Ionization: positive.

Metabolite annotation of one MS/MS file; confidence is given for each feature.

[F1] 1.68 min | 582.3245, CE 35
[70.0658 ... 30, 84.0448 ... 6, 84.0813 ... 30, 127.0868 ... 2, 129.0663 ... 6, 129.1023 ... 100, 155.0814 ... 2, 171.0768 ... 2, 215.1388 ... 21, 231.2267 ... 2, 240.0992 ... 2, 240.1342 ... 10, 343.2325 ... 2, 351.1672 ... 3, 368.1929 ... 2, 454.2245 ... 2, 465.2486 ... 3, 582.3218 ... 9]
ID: Ion C26H44N7O8+, likely [M+H]+ of C26H43N7O8; structure open. Estimated probability 0.93.
Structure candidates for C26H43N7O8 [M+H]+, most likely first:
  21% CC(C)C(NC(=O)C1CCCN1C(=O)C(CCCCN)NC(=O)C(CCC(N)=O)NC(=O)C1CCC(=O)N1)C(=O)O (in silico)
  79% not listed
Fragment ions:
  70.0658 = C4H8N+
  84.0448 = C4H6NO+
  84.0813 = C5H10N+
  129.0663 = C5H9N2O2+
  129.1023 = C6H13N2O+
  215.1388 = C10H19N2O3+
  240.1342 = C11H18N3O3+
  582.3218 = C26H44N7O8+ precursor

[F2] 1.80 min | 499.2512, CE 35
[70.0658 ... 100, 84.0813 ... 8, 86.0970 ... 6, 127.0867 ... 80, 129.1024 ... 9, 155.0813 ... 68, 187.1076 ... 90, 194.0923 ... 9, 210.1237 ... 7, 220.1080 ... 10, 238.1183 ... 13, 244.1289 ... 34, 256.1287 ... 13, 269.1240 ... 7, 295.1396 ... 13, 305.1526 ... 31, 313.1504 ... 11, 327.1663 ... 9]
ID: Ion C21H35N6O8+, likely [M+H]+ of C21H34N6O8; structure open. Class: Polypeptides. Estimated probability 0.97.
Structure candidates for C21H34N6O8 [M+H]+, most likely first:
  18% CC(NC(=O)C1CCCN1C(=O)CNC(=O)C(NC(=O)C1CCCN1C(=O)CN)C(C)O)C(=O)O (in silico)
  82% not listed
Fragment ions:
  70.0658 = C4H8N+
  84.0813 = C5H10N+
  86.0970 = C5H12N+
  127.0867 = C6H11N2O+
  129.1024 = C6H13N2O+
  155.0813 = C7H11N2O2+
  187.1076 = C8H15N2O3+
  194.0923 = C9H12N3O2+
  210.1237 = C10H16N3O2+
  220.1080 = C11H14N3O2+
  238.1183 = C11H16N3O3+
  244.1289 = C10H18N3O4+
  256.1287 = C11H18N3O4+
  305.1526 = C19H19N3O+•
  313.1504 = C13H21N4O5+
  327.1663 = C14H23N4O5+

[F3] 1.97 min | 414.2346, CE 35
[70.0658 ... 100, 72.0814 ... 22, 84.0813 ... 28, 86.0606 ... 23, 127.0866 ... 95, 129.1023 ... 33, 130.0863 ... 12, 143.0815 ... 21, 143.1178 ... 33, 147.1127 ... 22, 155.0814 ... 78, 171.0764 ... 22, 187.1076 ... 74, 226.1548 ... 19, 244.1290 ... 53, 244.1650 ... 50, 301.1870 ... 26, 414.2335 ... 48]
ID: Ion C18H32N5O6+, likely [M+H]+ of C18H31N5O6; structure open. Class: Polypeptides. Estimated probability 0.94.
Fragment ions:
  70.0658 = C4H8N+
  72.0814 = C4H10N+
  84.0813 = C5H10N+
  86.0606 = C4H8NO+
  127.0866 = C6H11N2O+
  129.1023 = C6H13N2O+
  130.0863 = C6H12NO2+
  143.0815 = C6H11N2O2+
  143.1178 = C7H15N2O+
  147.1127 = C6H15N2O2+
  155.0814 = C7H11N2O2+
  171.0764 = C7H11N2O3+
  187.1076 = C8H15N2O3+
  226.1548 = C11H20N3O2+
  244.1290 = C10H18N3O4+
  244.1650 = C11H22N3O3+
  301.1870 = C13H25N4O4+
  414.2335 = C18H32N5O6+ precursor

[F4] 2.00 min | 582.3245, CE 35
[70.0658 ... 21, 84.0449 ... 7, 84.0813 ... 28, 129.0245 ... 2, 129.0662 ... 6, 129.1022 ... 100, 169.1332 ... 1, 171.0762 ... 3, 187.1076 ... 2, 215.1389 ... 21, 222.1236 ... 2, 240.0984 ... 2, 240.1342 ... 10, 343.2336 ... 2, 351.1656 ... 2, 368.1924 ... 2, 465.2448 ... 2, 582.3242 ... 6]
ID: Composition C26H44N7O8+; not identified further. Estimated probability 0.93.
Fragment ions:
  70.0658 = C4H8N+
  84.0449 = C4H6NO+
  84.0813 = C5H10N+
  129.0662 = C5H9N2O2+
  129.1022 = C6H13N2O+
  215.1389 = C10H19N2O3+
  240.1342 = C11H18N3O3+
  582.3242 = C26H44N7O8+ precursor

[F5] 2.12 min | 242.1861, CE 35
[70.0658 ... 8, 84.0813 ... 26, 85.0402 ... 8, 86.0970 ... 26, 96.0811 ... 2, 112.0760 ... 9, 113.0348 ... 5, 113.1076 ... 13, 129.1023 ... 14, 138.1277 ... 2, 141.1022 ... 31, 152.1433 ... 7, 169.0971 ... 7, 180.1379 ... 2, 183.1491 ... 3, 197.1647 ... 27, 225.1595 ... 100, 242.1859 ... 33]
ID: Ion C12H24N3O2+, likely [M+H]+ of C12H23N3O2; structure open. Estimated probability 0.74.
Structure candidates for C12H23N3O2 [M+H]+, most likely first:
  40% 3-(4-aminobutyl)-6-(2-methylpropyl)piperazine-2,5-dione, CC(C)CC1NC(=O)C(CCCCN)NC1=O
  10% 3-(4-aminobutyl)-6-[(2S)-butan-2-yl]piperazine-2,5-dione, CCC(C)C1NC(=O)C(CCCCN)NC1=O (in silico)
  50% not listed
Fragment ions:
  70.0658 = C4H8N+
  84.0813 = C5H10N+
  85.0402 = C3H5N2O+
  86.0970 = C5H12N+
  112.0760 = C6H10NO+
  113.0348 = C4H5N2O2+
  113.1076 = C6H13N2+
  129.1023 = C6H13N2O+
  141.1022 = C7H13N2O+
  152.1433 = C10H18N+
  169.0971 = C8H13N2O2+
  197.1647 = C11H21N2O+
  225.1595 = C12H21N2O2+
  242.1859 = C12H24N3O2+ precursor

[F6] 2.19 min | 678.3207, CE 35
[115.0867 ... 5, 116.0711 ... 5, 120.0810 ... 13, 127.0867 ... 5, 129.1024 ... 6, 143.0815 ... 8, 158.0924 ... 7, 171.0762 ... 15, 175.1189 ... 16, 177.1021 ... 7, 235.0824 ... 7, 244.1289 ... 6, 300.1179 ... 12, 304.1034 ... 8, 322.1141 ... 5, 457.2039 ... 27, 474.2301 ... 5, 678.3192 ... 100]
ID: Ion C29H44N9O10+, likely [M+H]+ of C29H43N9O10; structure open. Estimated probability 0.93.
Structure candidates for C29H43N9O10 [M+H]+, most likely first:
  15% NCC(=O)NC(Cc1ccccc1)C(=O)N1CC(O)CC1C(=O)NCC(=O)NC(CCC(=O)O)C(=O)NC(CCCN=C(N)N)C(=O)O
  85% not listed
Fragment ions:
  115.0867 = C5H11N2O+
  116.0711 = C5H10NO2+
  120.0810 = C8H10N+
  127.0867 = C6H11N2O+
  129.1024 = C6H13N2O+
  143.0815 = C6H11N2O2+
  158.0924 = C6H12N3O2+
  171.0762 = C7H11N2O3+
  175.1189 = C6H15N4O2+
  177.1021 = C10H13N2O+
  244.1289 = C10H18N3O4+
  300.1179 = C10H16N6O5+•
  304.1034 = C12H18NO8+
  457.2039 = C18H29N6O8+
  474.2301 = C18H32N7O8+
  678.3192 = C29H44N9O10+ precursor

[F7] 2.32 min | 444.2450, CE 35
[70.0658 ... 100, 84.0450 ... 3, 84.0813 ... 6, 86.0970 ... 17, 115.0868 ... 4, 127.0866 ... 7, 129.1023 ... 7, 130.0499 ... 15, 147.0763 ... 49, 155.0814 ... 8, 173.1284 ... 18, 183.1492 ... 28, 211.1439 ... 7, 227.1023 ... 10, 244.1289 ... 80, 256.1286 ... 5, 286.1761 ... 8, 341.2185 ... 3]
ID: Ion C19H34N5O7+, likely [M+H]+ of C19H33N5O7; structure open. Estimated probability 0.98.
Fragment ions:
  70.0658 = C4H8N+
  84.0813 = C5H10N+
  86.0970 = C5H12N+
  127.0866 = C6H11N2O+
  129.1023 = C6H13N2O+
  130.0499 = C5H8NO3+
  147.0763 = C5H11N2O3+
  155.0814 = C7H11N2O2+
  173.1284 = C8H17N2O2+
  183.1492 = C10H19N2O+
  211.1439 = C11H19N2O2+
  227.1023 = C10H15N2O4+
  244.1289 = C10H18N3O4+
  256.1286 = C11H18N3O4+
  286.1761 = C13H24N3O4+

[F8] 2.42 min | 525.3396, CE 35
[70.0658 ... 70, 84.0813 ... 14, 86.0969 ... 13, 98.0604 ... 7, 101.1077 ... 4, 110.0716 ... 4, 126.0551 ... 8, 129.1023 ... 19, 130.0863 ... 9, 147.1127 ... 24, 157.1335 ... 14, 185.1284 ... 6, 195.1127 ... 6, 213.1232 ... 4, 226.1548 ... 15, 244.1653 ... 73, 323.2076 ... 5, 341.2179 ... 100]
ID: Ion C25H45N6O6+, likely [M+H]+ of C25H44N6O6; structure open. Estimated probability 0.98.
Structure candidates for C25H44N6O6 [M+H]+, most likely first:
  15% CCC(C)C(NC(=O)C(C)N)C(=O)N1CCCC1C(=O)N1CCCC1C(=O)NC(CCCCN)C(=O)O (in silico)
  9% CC(C)CC(NC(=O)C(C)N)C(=O)N1CCCC1C(=O)N1CCCC1C(=O)NC(CCCCN)C(=O)O (in silico)
  76% not listed
Fragment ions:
  70.0658 = C4H8N+
  84.0813 = C5H10N+
  86.0969 = C5H12N+
  98.0604 = C5H8NO+
  101.1077 = C5H13N2+
  126.0551 = C6H8NO2+
  129.1023 = C6H13N2O+
  130.0863 = C6H12NO2+
  147.1127 = C6H15N2O2+
  157.1335 = C8H17N2O+
  185.1284 = C9H17N2O2+
  195.1127 = C10H15N2O2+
  213.1232 = C10H17N2O3+
  226.1548 = C11H20N3O2+
  244.1653 = C11H22N3O3+
  323.2076 = C16H27N4O3+
  341.2179 = C16H29N4O4+

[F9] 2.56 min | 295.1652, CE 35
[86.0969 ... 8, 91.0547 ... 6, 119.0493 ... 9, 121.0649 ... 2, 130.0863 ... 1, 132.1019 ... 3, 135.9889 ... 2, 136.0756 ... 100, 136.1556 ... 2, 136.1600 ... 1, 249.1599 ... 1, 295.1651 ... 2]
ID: H-Tyr-Leu-OH, C15H22N2O4, [M+H]+, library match (level 2). SMILES c1cc(O)ccc1CC(N)C(=O)NC(CC(C)C)C(=O)O Ambiguous: H-Tyr-Ile-OH (CCC(C)C(NC(=O)C(N)Cc1ccc(O)cc1)C(=O)O) fits too.
Fragment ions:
  86.0969 = C5H12N+
  91.0547 = C7H7+
  119.0493 = C8H7O+
  121.0649 = C8H9O+
  130.0863 = C6H12NO2+
  132.1019 = C6H14NO2+
  136.0756 = C8H10NO+
  249.1599 = C14H21N2O2+
  295.1651 = C15H23N2O4+ precursor

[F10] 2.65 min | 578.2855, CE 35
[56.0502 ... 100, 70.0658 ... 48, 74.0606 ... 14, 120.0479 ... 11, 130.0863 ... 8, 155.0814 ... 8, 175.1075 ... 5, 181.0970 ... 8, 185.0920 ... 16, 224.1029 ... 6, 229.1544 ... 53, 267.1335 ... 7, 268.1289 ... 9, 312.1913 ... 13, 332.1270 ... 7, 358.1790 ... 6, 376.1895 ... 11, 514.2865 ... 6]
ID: Ion C24H44N5O9S+, likely [M+H]+ of C24H43N5O9S; structure open. Estimated probability 0.97.
Structure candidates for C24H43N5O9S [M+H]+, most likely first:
  10% CC(C)CC(NC(=O)C1CCCN1C(=O)C(CCS(C)=O)NC(=O)C(NC(=O)C(N)C(C)O)C(C)O)C(=O)O (in silico)
  3% CCC(C)C(NC(=O)C1CCCN1C(=O)C(CCS(C)=O)NC(=O)C(NC(=O)C(N)C(C)O)C(C)O)C(=O)O (in silico)
  87% not listed
Fragment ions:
  56.0502 = C3H6N+
  70.0658 = C4H8N+
  74.0606 = C3H8NO+
  120.0479 = C4H10NOS+
  130.0863 = C6H12NO2+
  155.0814 = C7H11N2O2+
  175.1075 = C7H15N2O3+
  181.0970 = C9H13N2O2+
  185.0920 = C8H13N2O3+
  224.1029 = C10H14N3O3+
  229.1544 = C11H21N2O3+
  267.1335 = C13H19N2O4+
  268.1289 = C12H18N3O4+
  332.1270 = C13H22N3O5S+
  358.1790 = C16H28N3O4S+
  376.1895 = C16H30N3O5S+
  514.2865 = C23H40N5O8+

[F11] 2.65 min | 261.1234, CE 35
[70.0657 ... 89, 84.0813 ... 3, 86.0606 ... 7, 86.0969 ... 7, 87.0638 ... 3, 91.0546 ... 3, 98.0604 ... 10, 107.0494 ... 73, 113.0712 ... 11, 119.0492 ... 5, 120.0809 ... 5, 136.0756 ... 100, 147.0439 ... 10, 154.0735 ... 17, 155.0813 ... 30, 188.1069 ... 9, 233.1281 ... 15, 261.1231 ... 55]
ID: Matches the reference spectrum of cyclo(tyrosyl-prolyl). Formula C14H16N2O3, ion [M+H]+, structure c1cc(O)ccc1CC1N=C(O)C2CCCN2C1=O.
Fragment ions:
  70.0657 = C4H8N+ pyrrolinium (proline/pyrrolidine immonium)
  98.0604 = C5H8NO+
  107.0494 = C7H7O+ hydroxybenzyl
  113.0712 = C5H9N2O+
  119.0492 = C8H7O+
  136.0756 = C8H10NO+ tyrosine immonium
  147.0439 = C9H7O2+
  154.0735 = C7H10N2O2+•
  155.0813 = C7H11N2O2+ (*C1N=C(O)C2CCCN2C1=O)
  188.1069 = C12H14NO+
  233.1281 = C13H17N2O2+
  261.1231 = C14H17N2O3+ precursor

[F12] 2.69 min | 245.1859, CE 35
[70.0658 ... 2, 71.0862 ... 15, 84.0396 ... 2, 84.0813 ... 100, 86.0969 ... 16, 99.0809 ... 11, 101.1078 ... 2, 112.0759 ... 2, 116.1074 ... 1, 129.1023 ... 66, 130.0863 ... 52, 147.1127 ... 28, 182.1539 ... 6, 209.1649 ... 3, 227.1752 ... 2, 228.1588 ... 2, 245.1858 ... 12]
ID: C12H24N2O3, [M+H]+: CCCCCC(=O)NC(CCCCN)C(=O)O or an isomer (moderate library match).
Fragment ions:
  71.0862 = C5H11+
  84.0813 = C5H10N+
  99.0809 = C6H11O+
  112.0759 = C6H10NO+
  129.1023 = C6H13N2O+
  130.0863 = C6H12NO2+
  147.1127 = C6H15N2O2+
  182.1539 = C11H20NO+
  245.1858 = C12H25N2O3+ precursor

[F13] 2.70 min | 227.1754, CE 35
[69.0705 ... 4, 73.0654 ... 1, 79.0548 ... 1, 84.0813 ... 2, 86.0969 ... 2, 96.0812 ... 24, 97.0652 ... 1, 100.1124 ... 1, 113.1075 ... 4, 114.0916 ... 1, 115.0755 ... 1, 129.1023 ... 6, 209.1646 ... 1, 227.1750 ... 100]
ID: Composition C12H23N2O2+; not identified further. Estimated probability 0.98.
Fragment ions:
  69.0705 = C5H9+
  79.0548 = C6H7+
  84.0813 = C5H10N+
  86.0969 = C5H12N+
  96.0812 = C6H10N+
  100.1124 = C6H14N+
  113.1075 = C6H13N2+
  114.0916 = C6H12NO+
  129.1023 = C6H13N2O+
  227.1750 = C12H23N2O2+ precursor

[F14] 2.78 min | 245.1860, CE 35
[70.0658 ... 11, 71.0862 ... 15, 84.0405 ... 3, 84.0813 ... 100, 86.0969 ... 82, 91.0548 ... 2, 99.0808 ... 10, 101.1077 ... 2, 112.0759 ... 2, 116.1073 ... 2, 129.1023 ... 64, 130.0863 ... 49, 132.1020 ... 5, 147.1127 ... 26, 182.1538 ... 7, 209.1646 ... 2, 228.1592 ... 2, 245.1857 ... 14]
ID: Level 3: C12H24N2O3 | [M+H]+ | CCCCCC(=O)NC(CCCCN)C(=O)O or isomer.
Fragment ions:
  71.0862 = C5H11+
  84.0813 = C5H10N+
  99.0808 = C6H11O+
  112.0759 = C6H10NO+
  129.1023 = C6H13N2O+
  130.0863 = C6H12NO2+
  147.1127 = C6H15N2O2+
  182.1538 = C11H20NO+
  245.1857 = C12H25N2O3+ precursor

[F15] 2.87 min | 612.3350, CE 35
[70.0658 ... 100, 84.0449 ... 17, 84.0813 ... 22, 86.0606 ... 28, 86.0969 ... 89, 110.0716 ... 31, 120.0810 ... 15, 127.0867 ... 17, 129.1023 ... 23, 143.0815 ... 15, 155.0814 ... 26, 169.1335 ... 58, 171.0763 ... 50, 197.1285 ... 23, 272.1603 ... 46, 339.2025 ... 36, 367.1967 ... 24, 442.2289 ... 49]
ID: Ion C27H46N7O9+, likely [M+H]+ of C27H45N7O9; structure open. Estimated probability 0.92.
Fragment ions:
  70.0658 = C4H8N+
  84.0449 = C4H6NO+
  84.0813 = C5H10N+
  86.0606 = C4H8NO+
  86.0969 = C5H12N+
  110.0716 = C5H8N3+
  120.0810 = C8H10N+
  127.0867 = C6H11N2O+
  129.1023 = C6H13N2O+
  143.0815 = C6H11N2O2+
  155.0814 = C7H11N2O2+
  169.1335 = C9H17N2O+
  171.0763 = C7H11N2O3+
  197.1285 = C10H17N2O2+
  272.1603 = C12H22N3O4+
  367.1967 = C16H31O9+
  442.2289 = C19H32N5O7+

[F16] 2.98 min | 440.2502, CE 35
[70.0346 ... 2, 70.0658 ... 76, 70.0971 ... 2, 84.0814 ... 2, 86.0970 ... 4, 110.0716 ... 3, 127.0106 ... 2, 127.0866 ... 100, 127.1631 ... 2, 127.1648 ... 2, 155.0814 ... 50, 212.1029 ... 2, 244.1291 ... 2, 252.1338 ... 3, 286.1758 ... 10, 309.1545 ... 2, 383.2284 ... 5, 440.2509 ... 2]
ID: Ion C20H34N5O6+, likely [M+H]+ of C20H33N5O6; structure open. Estimated probability 0.98.
Structure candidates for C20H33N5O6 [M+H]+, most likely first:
  8% CCC(C)C(NC(=O)C1CCCN1C(=O)C1CCCN1C(=O)CN)C(=O)NCC(=O)O (in silico)
  4% CC(C)CC(NC(=O)C1CCCN1C(=O)C1CCCN1C(=O)CN)C(=O)NCC(=O)O (in silico)
  88% not listed
Fragment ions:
  70.0658 = C4H8N+
  127.0866 = C6H11N2O+
  155.0814 = C7H11N2O2+
  286.1758 = C13H24N3O4+
  383.2284 = C18H31N4O5+
  440.2509 = C20H34N5O6+ precursor

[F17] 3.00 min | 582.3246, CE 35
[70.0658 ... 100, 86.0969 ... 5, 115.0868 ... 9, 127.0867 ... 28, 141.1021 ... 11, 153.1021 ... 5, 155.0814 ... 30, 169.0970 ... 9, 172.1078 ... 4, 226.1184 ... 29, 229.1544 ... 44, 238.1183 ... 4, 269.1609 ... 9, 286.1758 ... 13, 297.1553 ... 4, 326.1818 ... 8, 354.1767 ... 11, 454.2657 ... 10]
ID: Ion C26H44N7O8+, likely [M+H]+ of C26H43N7O8; structure open. Class: Polypeptides. Estimated probability 0.98.
Fragment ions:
  70.0658 = C4H8N+
  86.0969 = C5H12N+
  115.0868 = C5H11N2O+
  127.0867 = C6H11N2O+
  141.1021 = C7H13N2O+
  153.1021 = C8H13N2O+
  155.0814 = C7H11N2O2+
  169.0970 = C8H13N2O2+
  172.1078 = C7H14N3O2+
  226.1184 = C10H16N3O3+
  229.1544 = C11H21N2O3+
  238.1183 = C11H16N3O3+
  269.1609 = C12H21N4O3+
  286.1758 = C13H24N3O4+
  354.1767 = C15H24N5O5+
  454.2657 = C21H36N5O6+

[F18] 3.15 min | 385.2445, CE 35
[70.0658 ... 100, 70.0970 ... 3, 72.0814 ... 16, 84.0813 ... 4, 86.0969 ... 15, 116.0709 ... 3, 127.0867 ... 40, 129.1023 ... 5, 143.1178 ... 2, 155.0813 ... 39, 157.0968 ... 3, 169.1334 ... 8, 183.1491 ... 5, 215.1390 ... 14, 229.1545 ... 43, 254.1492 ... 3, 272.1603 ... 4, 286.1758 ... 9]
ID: Ion C18H33N4O5+, likely [M+H]+ of C18H32N4O5; structure open. Estimated probability 0.97.
Fragment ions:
  70.0658 = C4H8N+
  72.0814 = C4H10N+
  86.0969 = C5H12N+
  127.0867 = C6H11N2O+
  129.1023 = C6H13N2O+
  155.0813 = C7H11N2O2+
  169.1334 = C9H17N2O+
  183.1491 = C10H19N2O+
  215.1390 = C10H19N2O3+
  229.1545 = C11H21N2O3+
  286.1758 = C13H24N3O4+

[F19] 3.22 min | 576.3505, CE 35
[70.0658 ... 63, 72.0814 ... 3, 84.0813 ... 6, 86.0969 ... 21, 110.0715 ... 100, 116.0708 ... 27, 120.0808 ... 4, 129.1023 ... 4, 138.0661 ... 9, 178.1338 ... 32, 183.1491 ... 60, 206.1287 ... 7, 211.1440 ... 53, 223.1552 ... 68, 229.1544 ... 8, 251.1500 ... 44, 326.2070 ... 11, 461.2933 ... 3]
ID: Ion C28H46N7O6+, likely [M+H]+ of C28H45N7O6; structure open. Estimated probability 1.00.
Structure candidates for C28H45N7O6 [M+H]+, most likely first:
  30% CC(C)CC(NC(=O)C1CCCN1C(=O)C(CC(C)C)NC(=O)C(N)Cc1cnc[nH]1)C(=O)N1CCCC1C(=O)O
  4% CC(C)CC(N)C(=O)NC(Cc1cnc[nH]1)C(=O)N1CCCC1C(=O)NC(CC(C)C)C(=O)N1CCCC1C(=O)O (in silico)
  66% not listed
Fragment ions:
  70.0658 = C4H8N+
  84.0813 = C5H10N+
  86.0969 = C5H12N+
  110.0715 = C5H8N3+
  116.0708 = C5H10NO2+
  129.1023 = C6H13N2O+
  138.0661 = C6H8N3O+
  178.1338 = C10H16N3+
  183.1491 = C10H19N2O+
  206.1287 = C11H16N3O+
  211.1440 = C11H19N2O2+
  229.1544 = C11H21N2O3+
  326.2070 = C16H28N3O4+

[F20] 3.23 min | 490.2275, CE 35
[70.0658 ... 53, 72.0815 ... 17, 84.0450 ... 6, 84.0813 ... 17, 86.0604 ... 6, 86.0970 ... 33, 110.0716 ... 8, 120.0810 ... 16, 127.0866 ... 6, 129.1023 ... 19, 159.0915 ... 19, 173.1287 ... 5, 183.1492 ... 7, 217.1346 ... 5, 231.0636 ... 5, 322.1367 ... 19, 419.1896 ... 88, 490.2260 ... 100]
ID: Ion C21H33N5NaO7+, likely [M+Na]+ of C21H33N5O7; structure open. Class: Polypeptides. This ion alone may not settle the call. Estimated probability 0.92.
Fragment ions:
  70.0658 = C4H8N+
  72.0815 = C4H10N+
  84.0450 = C4H6NO+
  84.0813 = C5H10N+
  86.0604 = C4H8NO+
  86.0970 = C5H12N+
  110.0716 = C5H8N3+
  120.0810 = C8H10N+
  127.0866 = C6H11N2O+
  129.1023 = C6H13N2O+
  159.0915 = C10H11N2+
  173.1287 = C8H17N2O2+
  183.1492 = C10H19N2O+
  217.1346 = C13H17N2O+
  322.1367 = C10H20N5O7+
  419.1896 = C18H28N4NaO6+
  490.2260 = C21H33N5NaO7+ precursor

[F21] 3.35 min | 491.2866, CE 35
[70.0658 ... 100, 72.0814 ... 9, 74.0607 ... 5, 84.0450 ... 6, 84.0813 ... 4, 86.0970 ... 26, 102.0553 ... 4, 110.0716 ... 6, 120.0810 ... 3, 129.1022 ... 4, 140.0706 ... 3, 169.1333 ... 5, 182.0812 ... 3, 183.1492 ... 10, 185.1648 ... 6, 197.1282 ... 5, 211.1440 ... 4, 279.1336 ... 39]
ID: Ion C25H39N4O6+, likely [M+H]+ of C25H38N4O6; structure open. Estimated probability 0.96.
Structure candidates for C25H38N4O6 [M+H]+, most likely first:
  8% CCC(C)C(N)C(=O)NC(C(=O)N1CCCC1C(=O)NC(Cc1ccc(O)cc1)C(=O)O)C(C)C (in silico)
  3% CCC(C)C(NC(=O)C(N)C(C)C)C(=O)N1CCCC1C(=O)NC(Cc1ccc(O)cc1)C(=O)O (in silico)
  89% not listed
Fragment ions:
  70.0658 = C4H8N+
  72.0814 = C4H10N+
  74.0607 = C3H8NO+
  84.0450 = C4H6NO+
  84.0813 = C5H10N+
  86.0970 = C5H12N+
  102.0553 = C4H8NO2+
  110.0716 = C5H8N3+
  129.1022 = C6H13N2O+
  169.1333 = C9H17N2O+
  183.1492 = C10H19N2O+
  185.1648 = C10H21N2O+
  197.1282 = C10H17N2O2+
  211.1440 = C11H19N2O2+
  279.1336 = C14H19N2O4+

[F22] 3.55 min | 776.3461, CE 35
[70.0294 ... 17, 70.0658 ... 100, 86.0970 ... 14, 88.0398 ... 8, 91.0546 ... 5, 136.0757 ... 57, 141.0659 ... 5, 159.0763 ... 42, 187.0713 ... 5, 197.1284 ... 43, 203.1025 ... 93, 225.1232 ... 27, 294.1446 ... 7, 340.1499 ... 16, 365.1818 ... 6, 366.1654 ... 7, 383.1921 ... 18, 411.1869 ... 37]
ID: Ion C35H50N7O13+, likely [M+H]+ of C35H49N7O13; structure open. Class: Polypeptides. Estimated probability 0.91.
Structure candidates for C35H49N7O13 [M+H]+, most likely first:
  13% CC(C)CC(NC(=O)C1CCC(=O)N1)C(=O)NC(CC(=O)O)C(=O)NC(C)C(=O)NC(Cc1ccc(O)cc1)C(=O)N1CCCC1C(=O)NC(CO)C(=O)O (in silico)
  5% CCC(C)C(NC(=O)C1CCC(=O)N1)C(=O)NC(CC(=O)O)C(=O)NC(C)C(=O)NC(Cc1ccc(O)cc1)C(=O)N1CCCC1C(=O)NC(CO)C(=O)O (in silico)
  82% not listed
Fragment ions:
  70.0294 = C3H4NO+
  70.0658 = C4H8N+
  86.0970 = C5H12N+
  88.0398 = C3H6NO2+
  91.0546 = C7H7+
  136.0757 = C8H10NO+
  141.0659 = C6H9N2O2+
  159.0763 = C6H11N2O3+
  187.0713 = C7H11N2O4+
  197.1284 = C10H17N2O2+
  203.1025 = C8H15N2O4+
  225.1232 = C11H17N2O3+
  294.1446 = C14H20N3O4+
  340.1499 = C15H22N3O6+

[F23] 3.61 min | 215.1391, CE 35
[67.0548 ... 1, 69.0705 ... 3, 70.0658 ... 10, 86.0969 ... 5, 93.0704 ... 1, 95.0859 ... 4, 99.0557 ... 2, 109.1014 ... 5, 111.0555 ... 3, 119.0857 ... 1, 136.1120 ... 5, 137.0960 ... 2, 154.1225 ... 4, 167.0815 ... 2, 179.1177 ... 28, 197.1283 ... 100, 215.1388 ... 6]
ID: [M+H]+, C10H18N2O3, CC1NC(=O)NC1CCCCCC(=O)O, Dethiobiotin [level 2].
Fragment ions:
  67.0548 = C5H7+
  69.0705 = C5H9+
  70.0658 = C4H8N+
  93.0704 = C7H9+
  95.0859 = C7H11+
  99.0557 = C4H7N2O+ (*C1NC(=O)NC1C)
  109.1014 = C8H13+
  111.0555 = C5H7N2O+
  119.0857 = C9H11+
  136.1120 = C9H14N+
  137.0960 = C9H13O+
  154.1225 = C9H16NO+
  179.1177 = C10H15N2O+
  197.1283 = C10H17N2O2+
  215.1388 = C10H19N2O3+ precursor

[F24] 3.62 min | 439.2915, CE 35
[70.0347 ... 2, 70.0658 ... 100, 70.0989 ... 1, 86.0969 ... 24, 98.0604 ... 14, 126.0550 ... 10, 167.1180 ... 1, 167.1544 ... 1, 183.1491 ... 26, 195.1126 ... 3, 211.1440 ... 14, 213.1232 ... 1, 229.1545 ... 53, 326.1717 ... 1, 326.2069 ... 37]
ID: Ion C22H39N4O5+, likely [M+H]+ of C22H38N4O5; structure open. Estimated probability 1.00.
Structure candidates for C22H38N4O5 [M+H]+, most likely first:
  4% CC(C)CC(N)C(=O)N1CCCC1C(=O)N1CCCC1C(=O)NC(CC(C)C)C(=O)O
  4% CCC(C)C(NC(=O)C1CCCN1C(=O)C1CCCN1C(=O)C(N)CC(C)C)C(=O)O (in silico)
  3% CCC(C)C(N)C(=O)N1CCCC1C(=O)N1CCCC1C(=O)NC(C(=O)O)C(C)CC (in silico)
  3% CCC(C)C(N)C(=O)N1CCCC1C(=O)N1CCCC1C(=O)NC(CC(C)C)C(=O)O (in silico)
  86% not listed
Fragment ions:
  70.0658 = C4H8N+
  86.0969 = C5H12N+
  98.0604 = C5H8NO+
  126.0550 = C6H8NO2+
  183.1491 = C10H19N2O+
  211.1440 = C11H19N2O2+
  229.1545 = C11H21N2O3+
  326.2069 = C16H28N3O4+

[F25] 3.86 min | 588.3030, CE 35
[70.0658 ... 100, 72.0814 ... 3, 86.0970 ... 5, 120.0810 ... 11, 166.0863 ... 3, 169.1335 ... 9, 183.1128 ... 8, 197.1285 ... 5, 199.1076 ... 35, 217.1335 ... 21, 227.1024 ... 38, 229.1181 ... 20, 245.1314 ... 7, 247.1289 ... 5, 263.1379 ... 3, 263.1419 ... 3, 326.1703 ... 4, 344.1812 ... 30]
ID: Ion C29H42N5O8+, likely [M+H]+ of C29H41N5O8; structure open. Class: Polypeptides. Estimated probability 0.93.
Structure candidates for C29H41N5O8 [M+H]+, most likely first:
  17% CC(C)C(NC(=O)C(CCC(=O)O)NC(=O)C1CCCN1C(=O)C(Cc1ccccc1)NC(=O)C1CCCN1)C(=O)O (in silico)
  5% CC(C)C(NC(=O)C(CCC(=O)O)NC(=O)C1CCCN1C(=O)C1CCCN1C(=O)C(N)Cc1ccccc1)C(=O)O (in silico)
  78% not listed
Fragment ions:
  70.0658 = C4H8N+
  86.0970 = C5H12N+
  120.0810 = C8H10N+
  169.1335 = C9H17N2O+
  183.1128 = C9H15N2O2+
  197.1285 = C10H17N2O2+
  199.1076 = C9H15N2O3+
  217.1335 = C13H17N2O+
  227.1024 = C10H15N2O4+
  229.1181 = C10H17N2O4+
  247.1289 = C10H19N2O5+
  344.1812 = C15H26N3O6+

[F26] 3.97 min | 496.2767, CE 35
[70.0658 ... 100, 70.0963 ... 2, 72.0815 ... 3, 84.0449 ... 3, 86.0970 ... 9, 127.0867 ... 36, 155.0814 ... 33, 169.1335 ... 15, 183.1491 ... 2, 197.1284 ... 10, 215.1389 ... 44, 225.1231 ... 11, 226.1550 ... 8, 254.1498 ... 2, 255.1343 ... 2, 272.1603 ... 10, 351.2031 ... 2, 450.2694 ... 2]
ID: Ion C23H38N5O7+, likely [M+H]+ of C23H37N5O7; structure open. Estimated probability 0.98.
Fragment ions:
  70.0658 = C4H8N+
  86.0970 = C5H12N+
  127.0867 = C6H11N2O+
  155.0814 = C7H11N2O2+
  169.1335 = C9H17N2O+
  197.1284 = C10H17N2O2+
  215.1389 = C10H19N2O3+
  225.1231 = C11H17N2O3+
  226.1550 = C11H20N3O2+
  272.1603 = C12H22N3O4+

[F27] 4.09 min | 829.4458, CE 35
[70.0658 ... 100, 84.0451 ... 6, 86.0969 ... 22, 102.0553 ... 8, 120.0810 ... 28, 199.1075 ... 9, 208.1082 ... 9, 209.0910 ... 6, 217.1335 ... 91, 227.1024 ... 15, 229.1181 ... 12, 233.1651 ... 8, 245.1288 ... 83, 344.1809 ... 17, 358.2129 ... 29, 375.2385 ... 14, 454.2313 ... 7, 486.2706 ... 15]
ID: Ion C40H61N8O11+, likely [M+H]+ of C40H60N8O11; structure open. Estimated probability 0.95.
Fragment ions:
  70.0658 = C4H8N+
  84.0451 = C4H6NO+
  86.0969 = C5H12N+
  102.0553 = C4H8NO2+
  120.0810 = C8H10N+
  199.1075 = C9H15N2O3+
  208.1082 = C10H14N3O2+
  217.1335 = C13H17N2O+
  227.1024 = C10H15N2O4+
  229.1181 = C10H17N2O4+
  233.1651 = C14H21N2O+
  245.1288 = C14H17N2O2+
  344.1809 = C13H24N6O5+•
  358.2129 = C20H28N3O3+

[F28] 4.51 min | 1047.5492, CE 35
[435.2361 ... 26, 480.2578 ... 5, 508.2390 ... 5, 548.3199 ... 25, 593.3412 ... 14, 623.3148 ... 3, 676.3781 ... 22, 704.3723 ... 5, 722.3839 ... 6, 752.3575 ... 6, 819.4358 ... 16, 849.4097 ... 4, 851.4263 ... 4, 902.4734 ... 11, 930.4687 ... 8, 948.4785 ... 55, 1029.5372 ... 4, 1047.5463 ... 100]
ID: Not annotated.

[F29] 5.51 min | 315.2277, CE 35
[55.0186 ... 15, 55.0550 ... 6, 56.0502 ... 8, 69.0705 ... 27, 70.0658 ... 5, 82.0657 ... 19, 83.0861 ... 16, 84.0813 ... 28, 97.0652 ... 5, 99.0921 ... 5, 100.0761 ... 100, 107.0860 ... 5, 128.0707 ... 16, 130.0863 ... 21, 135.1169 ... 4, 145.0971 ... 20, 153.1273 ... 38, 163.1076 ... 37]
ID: Ion C16H31N2O4+, likely [M+H]+ of C16H30N2O4; structure open. Estimated probability 0.98.
Fragment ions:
  55.0186 = C3H3O+
  55.0550 = C4H7+
  56.0502 = C3H6N+
  69.0705 = C5H9+
  70.0658 = C4H8N+
  82.0657 = C5H8N+
  83.0861 = C6H11+
  84.0813 = C5H10N+
  97.0652 = C6H9O+
  99.0921 = C5H11N2+
  100.0761 = C5H10NO+
  107.0860 = C8H11+
  128.0707 = C6H10NO2+
  130.0863 = C6H12NO2+
  135.1169 = C10H15+
  145.0971 = C6H13N2O2+
  153.1273 = C10H17O+
  163.1076 = C6H15N2O3+
